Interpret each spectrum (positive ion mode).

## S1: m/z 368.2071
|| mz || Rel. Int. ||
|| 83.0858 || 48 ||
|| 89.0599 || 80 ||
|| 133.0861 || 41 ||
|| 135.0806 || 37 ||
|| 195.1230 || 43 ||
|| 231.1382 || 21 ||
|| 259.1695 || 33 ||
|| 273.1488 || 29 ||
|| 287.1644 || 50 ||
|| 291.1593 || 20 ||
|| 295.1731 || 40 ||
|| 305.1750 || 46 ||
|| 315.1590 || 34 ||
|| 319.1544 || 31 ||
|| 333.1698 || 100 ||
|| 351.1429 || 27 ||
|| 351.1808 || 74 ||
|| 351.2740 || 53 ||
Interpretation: C19H30NO6+; most likely C19H26O6 as [M+NH4]+. No structure assigned. Observed at 439 s.
Fragment ions: 83.0858 = C6H11+; 89.0599 = C4H9O2+; 133.0861 = C6H13O3+; 135.0806 = C9H11O+; 195.1230 = C8H19O5+; 231.1382 = C15H19O2+; 259.1695 = C17H23O2+; 273.1488 = C17H21O3+; 287.1644 = C18H23O3+; 291.1593 = C17H23O4+; 305.1750 = C18H25O4+; 315.1590 = C19H23O4+; 319.1544 = C18H23O5+; 333.1698 = C19H25O5+; 351.1808 = C19H27O6+

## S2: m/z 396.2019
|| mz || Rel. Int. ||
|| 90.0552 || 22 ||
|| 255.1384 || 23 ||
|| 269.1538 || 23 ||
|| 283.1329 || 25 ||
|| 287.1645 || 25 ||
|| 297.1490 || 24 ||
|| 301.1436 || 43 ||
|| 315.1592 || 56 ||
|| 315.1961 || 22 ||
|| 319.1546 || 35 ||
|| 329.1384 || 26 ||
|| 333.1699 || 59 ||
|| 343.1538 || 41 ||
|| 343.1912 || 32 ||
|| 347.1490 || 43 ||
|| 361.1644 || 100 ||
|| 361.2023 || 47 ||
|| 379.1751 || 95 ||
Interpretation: Ion formula C20H30NO7+; adduct and structure open. Observed at 440 s.
Fragment ions: 255.1384 = C17H19O2+; 269.1538 = C18H21O2+; 283.1329 = C18H19O3+; 287.1645 = C18H23O3+; 297.1490 = C19H21O3+; 301.1436 = C18H21O4+; 315.1592 = C19H23O4+; 319.1546 = C18H23O5+; 329.1384 = C19H21O5+; 333.1699 = C19H25O5+; 343.1538 = C20H23O5+; 347.1490 = C19H23O6+; 361.1644 = C20H25O6+; 379.1751 = C20H27O7+

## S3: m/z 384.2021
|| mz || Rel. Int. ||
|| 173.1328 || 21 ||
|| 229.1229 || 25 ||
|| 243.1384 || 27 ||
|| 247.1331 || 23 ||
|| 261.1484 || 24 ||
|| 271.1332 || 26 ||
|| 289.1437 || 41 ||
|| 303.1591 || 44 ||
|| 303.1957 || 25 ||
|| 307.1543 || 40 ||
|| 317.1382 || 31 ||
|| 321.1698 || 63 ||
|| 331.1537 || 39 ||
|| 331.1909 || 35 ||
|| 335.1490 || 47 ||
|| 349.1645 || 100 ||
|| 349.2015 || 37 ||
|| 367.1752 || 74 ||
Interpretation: C19H30NO7+; most likely C19H26O7 as [M+NH4]+. No structure assigned. Observed at 441 s.
Fragment ions: 173.1328 = C13H17+; 243.1384 = C16H19O2+; 247.1331 = C15H19O3+; 261.1484 = C16H21O3+; 271.1332 = C17H19O3+; 289.1437 = C17H21O4+; 303.1591 = C18H23O4+; 307.1543 = C17H23O5+; 317.1382 = C18H21O5+; 321.1698 = C18H25O5+; 331.1537 = C19H23O5+; 335.1490 = C18H23O6+; 349.1645 = C19H25O6+; 367.1752 = C19H27O7+

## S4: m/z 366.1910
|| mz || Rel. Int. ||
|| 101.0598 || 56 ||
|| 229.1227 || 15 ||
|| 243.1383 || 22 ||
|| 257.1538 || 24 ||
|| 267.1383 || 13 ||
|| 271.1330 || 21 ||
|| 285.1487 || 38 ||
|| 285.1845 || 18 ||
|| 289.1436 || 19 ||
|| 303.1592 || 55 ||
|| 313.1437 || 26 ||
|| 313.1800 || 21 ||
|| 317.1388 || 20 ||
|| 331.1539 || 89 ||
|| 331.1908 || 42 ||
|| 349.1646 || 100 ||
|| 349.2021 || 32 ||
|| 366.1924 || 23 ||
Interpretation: C19H28NO6+; most likely C19H24O6 as [M+NH4]+. No structure assigned. Observed at 441 s.
Fragment ions: 101.0598 = C5H9O2+; 229.1227 = C15H17O2+; 243.1383 = C16H19O2+; 257.1538 = C17H21O2+; 267.1383 = C18H19O2+; 271.1330 = C17H19O3+; 285.1487 = C18H21O3+; 289.1436 = C17H21O4+; 303.1592 = C18H23O4+; 313.1437 = C19H21O4+; 317.1388 = C18H21O5+; 331.1539 = C19H23O5+; 349.1646 = C19H25O6+; 366.1924 = C19H28NO6+ precursor

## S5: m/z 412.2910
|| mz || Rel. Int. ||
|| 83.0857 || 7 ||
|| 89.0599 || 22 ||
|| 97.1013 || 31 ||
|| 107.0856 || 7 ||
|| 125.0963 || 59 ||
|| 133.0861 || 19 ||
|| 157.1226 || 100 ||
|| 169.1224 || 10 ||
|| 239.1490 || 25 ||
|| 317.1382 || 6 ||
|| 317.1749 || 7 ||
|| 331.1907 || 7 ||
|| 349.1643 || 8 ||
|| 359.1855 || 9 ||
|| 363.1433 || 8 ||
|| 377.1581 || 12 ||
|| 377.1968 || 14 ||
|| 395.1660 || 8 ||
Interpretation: C19H42NO8+; most likely C19H38O8 as [M+NH4]+. No structure assigned. Likely class: Fatty Acyls. Observed at 442 s.
Fragment ions: 83.0857 = C6H11+; 89.0599 = C4H9O2+; 97.1013 = C7H13+; 107.0856 = C8H11+; 125.0963 = C8H13O+; 133.0861 = C6H13O3+; 157.1226 = C9H17O2+; 169.1224 = C10H17O2+; 239.1490 = C10H23O6+

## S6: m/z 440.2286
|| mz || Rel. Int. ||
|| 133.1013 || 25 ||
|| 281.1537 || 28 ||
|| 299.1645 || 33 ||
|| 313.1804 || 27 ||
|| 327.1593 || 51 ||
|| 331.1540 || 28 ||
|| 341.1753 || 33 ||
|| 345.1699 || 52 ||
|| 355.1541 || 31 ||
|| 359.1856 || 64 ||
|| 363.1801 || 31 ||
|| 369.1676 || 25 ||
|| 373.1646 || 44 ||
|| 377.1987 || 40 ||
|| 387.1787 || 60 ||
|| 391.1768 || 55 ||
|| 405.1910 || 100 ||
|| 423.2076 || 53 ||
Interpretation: C22H34NO8+; most likely C22H30O8 as [M+NH4]+. No structure assigned. Observed at 442 s.
Fragment ions: 133.1013 = C10H13+; 281.1537 = C19H21O2+; 299.1645 = C19H23O3+; 313.1804 = C20H25O3+; 327.1593 = C20H23O4+; 331.1540 = C19H23O5+; 341.1753 = C21H25O4+; 345.1699 = C20H25O5+; 355.1541 = C21H23O5+; 359.1856 = C21H27O5+; 363.1801 = C20H27O6+; 373.1646 = C21H25O6+; 405.1910 = C22H29O7+

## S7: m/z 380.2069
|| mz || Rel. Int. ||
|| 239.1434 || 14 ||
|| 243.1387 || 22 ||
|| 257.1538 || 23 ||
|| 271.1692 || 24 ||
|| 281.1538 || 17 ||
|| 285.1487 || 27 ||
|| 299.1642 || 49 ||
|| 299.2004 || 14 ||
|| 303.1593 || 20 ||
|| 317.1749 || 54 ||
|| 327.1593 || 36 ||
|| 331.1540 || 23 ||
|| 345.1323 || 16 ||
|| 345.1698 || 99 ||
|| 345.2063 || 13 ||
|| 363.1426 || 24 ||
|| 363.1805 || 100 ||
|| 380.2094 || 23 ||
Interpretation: C20H30NO6+; most likely C20H26O6 as [M+NH4]+. No structure assigned. Observed at 442 s.
Fragment ions: 239.1434 = C17H19O+; 243.1387 = C16H19O2+; 257.1538 = C17H21O2+; 271.1692 = C18H23O2+; 281.1538 = C19H21O2+; 285.1487 = C18H21O3+; 299.1642 = C19H23O3+; 303.1593 = C18H23O4+; 317.1749 = C19H25O4+; 327.1593 = C20H23O4+; 331.1540 = C19H23O5+; 345.1698 = C20H25O5+; 363.1805 = C20H27O6+; 380.2094 = C20H30NO6+ precursor

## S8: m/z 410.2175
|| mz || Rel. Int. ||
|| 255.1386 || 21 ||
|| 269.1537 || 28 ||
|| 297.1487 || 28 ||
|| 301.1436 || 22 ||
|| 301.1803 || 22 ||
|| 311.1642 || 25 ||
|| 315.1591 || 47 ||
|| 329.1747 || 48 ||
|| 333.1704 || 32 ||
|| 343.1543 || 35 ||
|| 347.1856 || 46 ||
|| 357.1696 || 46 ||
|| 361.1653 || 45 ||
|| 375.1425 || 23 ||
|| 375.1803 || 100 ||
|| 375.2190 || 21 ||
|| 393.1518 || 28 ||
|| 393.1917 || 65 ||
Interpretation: C21H32NO7+; most likely C21H28O7 as [M+NH4]+. No structure assigned. Observed at 443 s.
Fragment ions: 269.1537 = C18H21O2+; 297.1487 = C19H21O3+; 301.1436 = C18H21O4+; 301.1803 = C19H25O3+; 311.1642 = C20H23O3+; 315.1591 = C19H23O4+; 329.1747 = C20H25O4+; 333.1704 = C19H25O5+; 343.1543 = C20H23O5+; 347.1856 = C20H27O5+; 357.1696 = C21H25O5+; 361.1653 = C20H25O6+; 375.1803 = C21H27O6+; 393.1917 = C21H29O7+

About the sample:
Source given for the study: Ocean Environmental Samples
MS platform: Q Exactive
Sample: method: Q Exactive
Study: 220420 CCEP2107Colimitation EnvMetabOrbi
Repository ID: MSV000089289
